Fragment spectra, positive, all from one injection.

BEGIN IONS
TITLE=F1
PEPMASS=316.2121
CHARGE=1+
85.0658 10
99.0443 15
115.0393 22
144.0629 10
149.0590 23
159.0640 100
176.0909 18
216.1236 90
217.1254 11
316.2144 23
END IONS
Ion C16H30NO5+, likely [M+H]+ of C16H29NO5; structure open. Confidence 0.95. tR 1.5 min.
Assigned peaks: m/z 85.0658 C5H9O+; m/z 99.0443 C5H7O2+; m/z 115.0393 C5H7O3+; m/z 149.0590 C9H9O2+; m/z 159.0640 C7H11O4+; m/z 176.0909 C7H14NO4+; m/z 216.1236 C10H18NO4+; m/z 316.2144 C16H30NO5+ precursor
Structure candidates for C16H29NO5 [M+H]+, most likely first: COC(=O)CCC(=O)OCCN1C(C)(C)CC(O)CC1(C)C 0.62; C=C(CC(=O)OC)OOCCN1C(C)(C)CC(O)CC1(C)C 0.06; COC(=O)CCC(=O)OCCN1C(C)(C)CCC(O)C1(C)C 0.03; none of these 0.29

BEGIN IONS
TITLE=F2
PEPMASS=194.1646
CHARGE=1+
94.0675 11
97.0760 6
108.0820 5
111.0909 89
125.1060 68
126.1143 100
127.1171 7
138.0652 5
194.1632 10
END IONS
The ion is C11H20N3+. Confidence 0.99. tR 1.4 min.
Assigned peaks: m/z 97.0760 C5H9N2+; m/z 111.0909 C6H11N2+; m/z 125.1060 C7H13N2+; m/z 194.1632 C11H20N3+ precursor

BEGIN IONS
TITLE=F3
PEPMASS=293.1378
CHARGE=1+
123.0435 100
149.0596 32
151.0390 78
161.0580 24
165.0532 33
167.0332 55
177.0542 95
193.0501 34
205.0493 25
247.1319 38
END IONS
C16H20O5, seen as [M+H]+. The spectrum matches curvularin, CC1CCCCCC(=O)c2c(O)cc(O)cc2CC(=O)O1 (MSI level 2). tR 3.8 min.
Assigned peaks: m/z 149.0596 C9H9O2+; m/z 151.0390 C8H7O3+; m/z 165.0532 C9H9O3+; m/z 167.0332 C8H7O4+; m/z 177.0542 C10H9O3+; m/z 193.0501 C10H9O4+; m/z 205.0493 C11H9O4+; m/z 247.1319 C15H19O3+

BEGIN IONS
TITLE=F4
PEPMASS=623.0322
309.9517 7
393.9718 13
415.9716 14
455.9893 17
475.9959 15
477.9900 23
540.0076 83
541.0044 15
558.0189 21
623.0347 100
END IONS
Unknown. tR 1.9 min.

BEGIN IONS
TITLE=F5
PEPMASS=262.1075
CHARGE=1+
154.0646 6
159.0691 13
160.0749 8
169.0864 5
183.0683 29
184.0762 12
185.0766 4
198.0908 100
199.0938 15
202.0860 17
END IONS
Ion C14H16NO4+, likely [M+H]+ of C14H15NO4; structure open. Confidence 0.84. tR 3.3 min.
Assigned peaks: m/z 154.0646 C11H8N+; m/z 160.0749 C10H10NO+; m/z 169.0864 C9H13O3+; m/z 183.0683 C12H9NO+•; m/z 184.0762 C12H10NO+; m/z 198.0908 C13H12NO+; m/z 202.0860 C12H12NO2+

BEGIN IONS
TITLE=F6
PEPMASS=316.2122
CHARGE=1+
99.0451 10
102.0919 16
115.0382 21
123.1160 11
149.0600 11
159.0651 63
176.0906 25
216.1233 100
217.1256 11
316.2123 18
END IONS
Ion C16H30NO5+, likely [M+H]+ of C16H29NO5; structure open. Confidence 0.96. tR 1.6 min.
Assigned peaks: m/z 102.0919 C5H12NO+; m/z 115.0382 C5H7O3+; m/z 123.1160 C9H15+; m/z 149.0600 C9H9O2+; m/z 159.0651 C7H11O4+; m/z 176.0906 C7H14NO4+; m/z 216.1233 C10H18NO4+; m/z 316.2123 C16H30NO5+ precursor
Structure candidates for C16H29NO5 [M+H]+, most likely first: COC(=O)CCC(=O)OCCN1C(C)(C)CC(O)CC1(C)C 0.63; C=C(CC(=O)OC)OOCCN1C(C)(C)CC(O)CC1(C)C 0.06; COC(=O)CCC(=O)OCCN1C(C)(C)CCC(O)C1(C)C 0.03; none of these 0.28

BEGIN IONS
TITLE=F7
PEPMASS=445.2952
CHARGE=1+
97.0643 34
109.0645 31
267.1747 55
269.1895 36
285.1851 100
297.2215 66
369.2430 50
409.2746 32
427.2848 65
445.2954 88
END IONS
The ion is C27H41O5+. Confidence 1.00. tR 4.0 min.
Assigned peaks: m/z 97.0643 C6H9O+; m/z 109.0645 C7H9O+; m/z 267.1747 C19H23O+; m/z 269.1895 C19H25O+; m/z 285.1851 C19H25O2+; m/z 297.2215 C21H29O+; m/z 369.2430 C24H33O3+; m/z 409.2746 C27H37O3+; m/z 427.2848 C27H39O4+; m/z 445.2954 C27H41O5+ precursor

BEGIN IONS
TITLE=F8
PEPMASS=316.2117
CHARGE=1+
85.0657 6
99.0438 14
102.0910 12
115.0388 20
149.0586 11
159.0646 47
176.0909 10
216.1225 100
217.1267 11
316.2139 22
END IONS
Ion C16H30NO5+, likely [M+H]+ of C16H29NO5; structure open. Confidence 0.97. tR 1.5 min.
Assigned peaks: m/z 85.0657 C5H9O+; m/z 99.0438 C5H7O2+; m/z 102.0910 C5H12NO+; m/z 115.0388 C5H7O3+; m/z 149.0586 C9H9O2+; m/z 159.0646 C7H11O4+; m/z 176.0909 C7H14NO4+; m/z 216.1225 C10H18NO4+; m/z 316.2139 C16H30NO5+ precursor
Structure candidates for C16H29NO5 [M+H]+, most likely first: COC(=O)CCC(=O)OCCN1C(C)(C)CC(O)CC1(C)C 0.63; C=C(CC(=O)OC)OOCCN1C(C)(C)CC(O)CC1(C)C 0.06; COC(=O)CCC(=O)OCCN1C(C)(C)CCC(O)C1(C)C 0.03; none of these 0.28

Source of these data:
Organism or sample type: Malassezia restricta
MS platform: impact HD
Preparation in this study: Fungi grown on Cheerios-based solid medium, extracted, and analysed by LC-MS/MS on a Bruker impact HD QTOF.
This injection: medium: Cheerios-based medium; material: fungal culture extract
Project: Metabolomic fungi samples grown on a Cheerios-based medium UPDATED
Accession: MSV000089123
